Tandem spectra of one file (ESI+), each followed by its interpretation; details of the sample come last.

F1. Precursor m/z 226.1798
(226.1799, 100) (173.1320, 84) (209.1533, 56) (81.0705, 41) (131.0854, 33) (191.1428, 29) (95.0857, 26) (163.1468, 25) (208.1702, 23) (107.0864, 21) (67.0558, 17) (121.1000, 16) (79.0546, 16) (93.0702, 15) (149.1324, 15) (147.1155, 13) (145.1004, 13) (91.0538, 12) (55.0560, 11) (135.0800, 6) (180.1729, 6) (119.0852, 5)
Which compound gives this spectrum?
The ion is C13H24NO2+. Estimated probability 1.00. Observed at 184 s.
Peak assignments: 79.0546 C6H7+; 81.0705 C6H9+; 91.0538 C7H7+; 93.0702 C7H9+; 95.0857 C7H11+; 107.0864 C8H11+; 119.0852 C9H11+; 121.1000 C9H13+; 131.0854 C10H11+ (loss of C3H13NO2); 145.1004 C11H13+ (loss of C2H11NO2); 147.1155 C11H15+ (loss of C2H9NO2); 149.1324 C11H17+ (loss of C2H7NO2); 163.1468 C12H19+ (loss of CH5NO2); 173.1320 C13H17+ (loss of 2 H2O + NH3); 180.1729 C12H22N+ (loss of CH2O2); 191.1428 C13H19O+ (loss of H2O + NH3); 208.1702 C13H22NO+ (loss of H2O); 209.1533 C13H21O2+ (loss of NH3); 226.1799 C13H24NO2+ precursor

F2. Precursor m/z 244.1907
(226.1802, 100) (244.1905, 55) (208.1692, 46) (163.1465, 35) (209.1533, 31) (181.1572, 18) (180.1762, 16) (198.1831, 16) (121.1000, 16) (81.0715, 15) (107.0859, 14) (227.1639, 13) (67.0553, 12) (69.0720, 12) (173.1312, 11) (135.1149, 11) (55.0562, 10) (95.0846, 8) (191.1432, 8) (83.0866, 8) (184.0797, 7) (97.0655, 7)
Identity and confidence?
The ion is C13H26NO3+. Likely class: Fatty Acyls. Estimated probability 1.00. Observed at 184 s.
Peak assignments: 67.0553 C5H7+; 83.0866 C6H11+; 95.0846 C7H11+; 97.0655 C6H9O+; 107.0859 C8H11+; 121.1000 C9H13+; 163.1465 C12H19+ (loss of CH7NO3); 173.1312 C13H17+ (loss of H9NO3); 180.1762 C12H22N+ (loss of CH2O2 + H2O); 181.1572 C12H21O+ (loss of CH5NO2); 191.1432 C13H19O+ (loss of 2 H2O + NH3); 208.1692 C13H22NO+ (loss of 2 H2O); 209.1533 C13H21O2+ (loss of H2O + NH3); 226.1802 C13H24NO2+ (loss of H2O); 227.1639 C13H23O3+ (loss of NH3); 244.1905 C13H26NO3+ precursor

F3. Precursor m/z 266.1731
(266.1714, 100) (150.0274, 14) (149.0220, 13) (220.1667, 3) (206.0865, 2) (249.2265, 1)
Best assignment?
Ion C13H25NNaO3+, likely [M+Na]+ of C13H25NO3; structure open. Likely class: Fatty Acyls. Another ion of the same compound would help confirm this. Estimated probability 0.92. Observed at 184 s.
Peak assignments: 220.1667 C12H23NNaO+ (loss of CH2O2); 266.1714 C13H25NNaO3+ precursor

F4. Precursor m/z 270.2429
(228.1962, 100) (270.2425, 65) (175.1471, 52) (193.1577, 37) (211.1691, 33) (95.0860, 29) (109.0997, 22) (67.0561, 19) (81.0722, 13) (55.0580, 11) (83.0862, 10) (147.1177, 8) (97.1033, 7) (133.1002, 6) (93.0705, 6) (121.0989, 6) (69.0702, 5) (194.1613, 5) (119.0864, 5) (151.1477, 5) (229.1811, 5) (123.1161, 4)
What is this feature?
The ion is C16H32NO2+. Estimated probability 0.98. Observed at 185 s.
Peak assignments: 69.0702 C5H9+; 83.0862 C6H11+; 93.0705 C7H9+; 95.0860 C7H11+; 109.0997 C8H13+; 119.0864 C9H11+; 123.1161 C9H15+; 133.1002 C10H13+; 147.1177 C11H15+; 151.1477 C11H19+; 175.1471 C13H19+ (loss of C3H13NO2); 193.1577 C13H21O+ (loss of C3H11NO); 211.1691 C13H23O2+ (loss of C3H9N); 228.1962 C13H26NO2+ (loss of C3H6); 270.2425 C16H32NO2+ precursor

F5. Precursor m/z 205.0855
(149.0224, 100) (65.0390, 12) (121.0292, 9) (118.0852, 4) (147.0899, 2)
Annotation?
The ion is C12H13O3+. Likely class: Benzene and substituted derivatives. Estimated probability 1.00. Observed at 186 s.
Peak assignments: 65.0390 C5H5+; 121.0292 C7H5O2+ (loss of C5H8O); 149.0224 C8H5O3+ (loss of C4H8)

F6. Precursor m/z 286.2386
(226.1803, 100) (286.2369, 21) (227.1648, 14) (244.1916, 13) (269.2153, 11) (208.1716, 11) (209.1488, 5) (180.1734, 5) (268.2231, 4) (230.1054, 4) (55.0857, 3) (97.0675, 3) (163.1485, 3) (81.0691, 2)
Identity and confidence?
Ion C16H32NO3+, likely [M+H]+ of C16H31NO3; structure open. Likely class: Fatty Acyls. Estimated probability 0.94. Observed at 187 s.
Peak assignments: 180.1734 C12H22N+; 226.1803 C13H24NO2+ (loss of C3H8O); 227.1648 C13H23O3+ (loss of C3H9N); 244.1916 C13H26NO3+ (loss of C3H6); 286.2369 C16H32NO3+ precursor

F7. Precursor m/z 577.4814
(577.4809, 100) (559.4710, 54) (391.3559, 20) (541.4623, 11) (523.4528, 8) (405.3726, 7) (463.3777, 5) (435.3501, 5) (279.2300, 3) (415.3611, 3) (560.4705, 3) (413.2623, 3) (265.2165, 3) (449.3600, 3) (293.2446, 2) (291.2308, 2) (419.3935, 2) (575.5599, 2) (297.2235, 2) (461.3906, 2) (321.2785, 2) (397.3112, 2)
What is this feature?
Tentative composition C36H65O5+. Estimated probability 0.56. Observed at 211 s.
Peak assignments: 265.2165 C17H29O2+; 279.2300 C18H31O2+; 391.3559 C26H47O2+; 405.3726 C27H49O2+; 435.3501 C27H47O4+; 449.3600 C28H49O4+; 463.3777 C29H51O4+; 523.4528 C36H59O2+ (loss of 3 H2O); 541.4623 C36H61O3+ (loss of 2 H2O); 559.4710 C36H63O4+ (loss of H2O); 577.4809 C36H65O5+ precursor

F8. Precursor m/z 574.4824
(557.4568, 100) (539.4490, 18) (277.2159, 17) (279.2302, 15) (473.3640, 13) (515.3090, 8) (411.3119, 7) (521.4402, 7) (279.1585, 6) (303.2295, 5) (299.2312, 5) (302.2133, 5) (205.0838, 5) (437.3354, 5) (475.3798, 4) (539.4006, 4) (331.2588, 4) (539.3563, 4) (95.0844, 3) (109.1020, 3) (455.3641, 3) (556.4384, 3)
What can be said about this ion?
The ion is C36H64NO4+. Estimated probability 0.99. Observed at 216 s.
Peak assignments: 277.2159 C18H29O2+; 279.1585 C16H23O4+; 279.2302 C18H31O2+; 302.2133 C19H28NO2+; 303.2295 C20H31O2+; 473.3640 C30H49O4+; 475.3798 C30H51O4+ (loss of C6H13N); 521.4402 C36H57O2+ (loss of 2 H2O + NH3); 539.4490 C36H59O3+ (loss of H2O + NH3); 557.4568 C36H61O4+ (loss of NH3)

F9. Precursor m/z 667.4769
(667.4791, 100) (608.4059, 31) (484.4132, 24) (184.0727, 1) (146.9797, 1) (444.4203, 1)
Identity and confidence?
Ion C35H69N2NaO6P+, likely [M+Na]+ of C35H69N2O6P; structure open. Likely class: Sphingolipids. Estimated probability 0.98. Observed at 226 s.
Peak assignments: 608.4059 C32H60NNaO6P+ (loss of C3H9N); 667.4791 C35H69N2NaO6P+ precursor

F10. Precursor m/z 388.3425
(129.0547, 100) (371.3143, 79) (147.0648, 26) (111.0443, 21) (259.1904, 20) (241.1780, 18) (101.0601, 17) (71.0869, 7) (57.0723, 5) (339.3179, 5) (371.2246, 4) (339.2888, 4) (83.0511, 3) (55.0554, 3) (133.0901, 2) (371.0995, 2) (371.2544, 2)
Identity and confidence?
The ion is C22H46NO4+. Likely class: Fatty Acyls. Estimated probability 1.00. Observed at 253 s.
Peak assignments: 71.0869 C5H11+; 101.0601 C5H9O2+; 111.0443 C6H7O2+; 129.0547 C6H9O3+; 147.0648 C6H11O4+; 259.1904 C14H27O4+; 371.3143 C22H43O4+ (loss of NH3)

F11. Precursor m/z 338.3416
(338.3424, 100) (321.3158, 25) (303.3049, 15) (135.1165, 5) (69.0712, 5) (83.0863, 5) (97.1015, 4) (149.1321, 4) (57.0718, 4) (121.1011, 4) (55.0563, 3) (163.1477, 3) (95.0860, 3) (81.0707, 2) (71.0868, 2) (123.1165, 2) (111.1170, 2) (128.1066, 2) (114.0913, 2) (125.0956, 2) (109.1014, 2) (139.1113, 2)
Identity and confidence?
The ion is C22H44NO+. Likely class: Fatty Acyls. Estimated probability 0.98. Observed at 269 s.
Peak assignments: 69.0712 C5H9+; 71.0868 C5H11+; 81.0707 C6H9+; 83.0863 C6H11+; 95.0860 C7H11+; 97.1015 C7H13+; 109.1014 C8H13+; 111.1170 C8H15+; 114.0913 C6H12NO+; 121.1011 C9H13+; 123.1165 C9H15+; 125.0956 C8H13O+; 128.1066 C7H14NO+; 135.1165 C10H15+; 139.1113 C9H15O+; 149.1321 C11H17+; 163.1477 C12H19+; 303.3049 C22H39+ (loss of H2O + NH3); 321.3158 C22H41O+ (loss of NH3); 338.3424 C22H44NO+ precursor

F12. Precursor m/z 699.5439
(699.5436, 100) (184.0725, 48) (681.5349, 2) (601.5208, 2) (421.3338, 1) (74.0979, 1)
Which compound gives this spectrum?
sphingomyelin; SM 34:3;O2; C39H75N2O6P; [M+H]+. Observed at 297 s.
Peak assignments: 184.0725 C5H15NO4P+; 699.5436 C39H76N2O6P+ precursor

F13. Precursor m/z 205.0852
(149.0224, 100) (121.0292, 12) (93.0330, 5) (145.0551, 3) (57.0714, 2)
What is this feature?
The ion is C12H13O3+. Likely class: Benzene and substituted derivatives. Estimated probability 1.00. Observed at 303 s.
Peak assignments: 93.0330 C6H5O+; 121.0292 C7H5O2+ (loss of C5H8O); 149.0224 C8H5O3+ (loss of C4H8)

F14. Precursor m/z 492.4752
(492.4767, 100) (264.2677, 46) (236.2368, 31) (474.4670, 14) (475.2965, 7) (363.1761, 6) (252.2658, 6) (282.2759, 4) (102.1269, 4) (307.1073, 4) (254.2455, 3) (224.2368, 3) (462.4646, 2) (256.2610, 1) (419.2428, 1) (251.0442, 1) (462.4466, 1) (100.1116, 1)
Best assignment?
The ion is C32H62NO2+. Likely class: Sphingolipids. Estimated probability 1.00. Observed at 311 s.
Peak assignments: 102.1269 C6H16N+; 224.2368 C15H30N+; 236.2368 C16H30N+; 254.2455 C16H32NO+; 264.2677 C18H34N+; 462.4646 C31H60NO+ (loss of CH2O); 474.4670 C32H60NO+ (loss of H2O); 492.4767 C32H62NO2+ precursor

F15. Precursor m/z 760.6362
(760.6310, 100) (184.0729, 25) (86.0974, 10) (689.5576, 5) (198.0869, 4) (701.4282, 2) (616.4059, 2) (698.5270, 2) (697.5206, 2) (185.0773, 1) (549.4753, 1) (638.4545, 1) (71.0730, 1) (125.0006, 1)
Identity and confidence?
The ion is C42H87N3O6P+. Estimated probability 0.95. Observed at 312 s.
Peak assignments: 86.0974 C5H12N+; 198.0869 C8H12N3O3+; 549.4753 C30H66N2O4P+; 689.5576 C38H78N2O6P+ (loss of C4H9N); 760.6310 C42H87N3O6P+ precursor

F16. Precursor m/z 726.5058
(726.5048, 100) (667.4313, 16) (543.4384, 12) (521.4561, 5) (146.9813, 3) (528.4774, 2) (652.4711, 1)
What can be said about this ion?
[M+Na]+ of PC 30:1, C38H74NO8P. Estimated probability 0.97. Observed at 332 s.
Peak assignments: 146.9813 C2H5NaO4P+; 667.4313 C35H65NaO8P+ (loss of C3H9N); 726.5048 C38H74NNaO8P+ precursor

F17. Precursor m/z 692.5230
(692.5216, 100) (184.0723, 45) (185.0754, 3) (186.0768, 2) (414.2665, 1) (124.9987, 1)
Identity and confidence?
phosphatidylcholine; PC 29:0; C37H74NO8P; [M+H]+. Observed at 339 s.
Peak assignments: 184.0723 C5H15NO4P+; 692.5216 C37H75NO8P+ precursor

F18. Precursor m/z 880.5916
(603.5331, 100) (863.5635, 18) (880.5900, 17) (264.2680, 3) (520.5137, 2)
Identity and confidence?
Fragments are those of a phosphatidylinositol. Mass fits PI 36:2, C45H83O13P, as [M+NH4]+. Observed at 353 s.
Peak assignments: 603.5331 C39H71O4+; 863.5635 C45H84O13P+ (loss of NH3); 880.5900 C45H87NO13P+ precursor

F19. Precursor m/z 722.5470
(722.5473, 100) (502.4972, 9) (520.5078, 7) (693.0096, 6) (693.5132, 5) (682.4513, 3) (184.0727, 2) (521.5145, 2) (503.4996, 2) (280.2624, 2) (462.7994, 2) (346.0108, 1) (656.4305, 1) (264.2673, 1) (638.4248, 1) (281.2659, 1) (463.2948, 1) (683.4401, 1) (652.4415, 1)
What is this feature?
The ion is C40H78NNaO6P+. Another ion of the same compound would help confirm this. Estimated probability 0.98. Observed at 354 s.
Peak assignments: 463.2948 C25H45NaO4P+; 693.5132 C39H75NaO6P+ (loss of CH3N); 722.5473 C40H78NNaO6P+ precursor

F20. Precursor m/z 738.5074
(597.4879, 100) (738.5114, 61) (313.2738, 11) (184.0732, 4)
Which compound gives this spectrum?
The ion is C41H73NO8P+. Likely class: Glycerophospholipids. Estimated probability 0.99. Observed at 359 s.
Peak assignments: 313.2738 C19H37O3+; 597.4879 C39H65O4+; 738.5114 C41H73NO8P+ precursor

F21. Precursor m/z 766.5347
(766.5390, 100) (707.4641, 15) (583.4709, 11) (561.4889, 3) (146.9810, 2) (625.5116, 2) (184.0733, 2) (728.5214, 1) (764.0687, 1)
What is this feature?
The ion is C41H78NNaO8P+. Likely class: Glycerophospholipids. Estimated probability 0.98. Observed at 365 s.
Peak assignments: 146.9810 C2H5NaO4P+; 707.4641 C38H69NaO8P+ (loss of C3H9N); 766.5390 C41H78NNaO8P+ precursor

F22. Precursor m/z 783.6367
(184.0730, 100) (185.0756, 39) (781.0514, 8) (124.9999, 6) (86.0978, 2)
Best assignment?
SM 40:3;O2, C45H87N2O6P, [M+H]+; sphingomyelin by its class-specific fragments. Observed at 381 s.
Peak assignments: 124.9999 C2H6O4P+; 184.0730 C5H15NO4P+

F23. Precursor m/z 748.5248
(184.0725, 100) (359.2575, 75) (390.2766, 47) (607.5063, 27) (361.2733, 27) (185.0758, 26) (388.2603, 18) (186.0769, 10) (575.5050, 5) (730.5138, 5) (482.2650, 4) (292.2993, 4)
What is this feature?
The ion is C43H75NO7P+. Likely class: Glycerophospholipids. Estimated probability 1.00. Observed at 385 s.
Peak assignments: 184.0725 C5H15NO4P+; 359.2575 C23H35O3+; 361.2733 C23H37O3+; 575.5050 C37H67O4+; 730.5138 C43H73NO6P+ (loss of H2O)

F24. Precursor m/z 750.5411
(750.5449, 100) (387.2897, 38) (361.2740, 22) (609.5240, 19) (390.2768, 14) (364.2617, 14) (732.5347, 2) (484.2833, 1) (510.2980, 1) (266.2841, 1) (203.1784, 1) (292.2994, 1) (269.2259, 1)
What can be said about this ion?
Ion C43H77NO7P+, likely [M+H]+ of C43H76NO7P; structure open. Likely class: Glycerophospholipids. Estimated probability 0.99. Observed at 405 s.
Peak assignments: 361.2740 C23H37O3+; 387.2897 C25H39O3+; 609.5240 C41H69O3+; 732.5347 C43H75NO6P+ (loss of H2O); 750.5449 C43H77NO7P+ precursor

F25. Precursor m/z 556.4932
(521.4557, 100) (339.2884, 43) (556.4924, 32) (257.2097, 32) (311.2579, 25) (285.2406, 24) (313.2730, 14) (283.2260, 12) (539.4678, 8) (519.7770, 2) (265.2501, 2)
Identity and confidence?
DG 30:1, C33H62O5, [M+NH4]+; diacylglycerol by its class-specific fragments. Only the total of carbons and double bonds is known. Observed at 412 s.
Peak assignments: 257.2097 C15H29O3+; 283.2260 C17H31O3+; 285.2406 C17H33O3+; 311.2579 C19H35O3+; 313.2730 C19H37O3+; 339.2884 C21H39O3+; 521.4557 C33H61O4+ (loss of H2O + NH3); 539.4678 C33H63O5+ (loss of NH3); 556.4924 C33H66NO5+ precursor

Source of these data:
Organism: Homo sapiens
Preparation in this study: Serum lipid extraction.
Material: serum
Clinical group: benign multiple sclerosis
Method: LC-QTOF positive mode
Data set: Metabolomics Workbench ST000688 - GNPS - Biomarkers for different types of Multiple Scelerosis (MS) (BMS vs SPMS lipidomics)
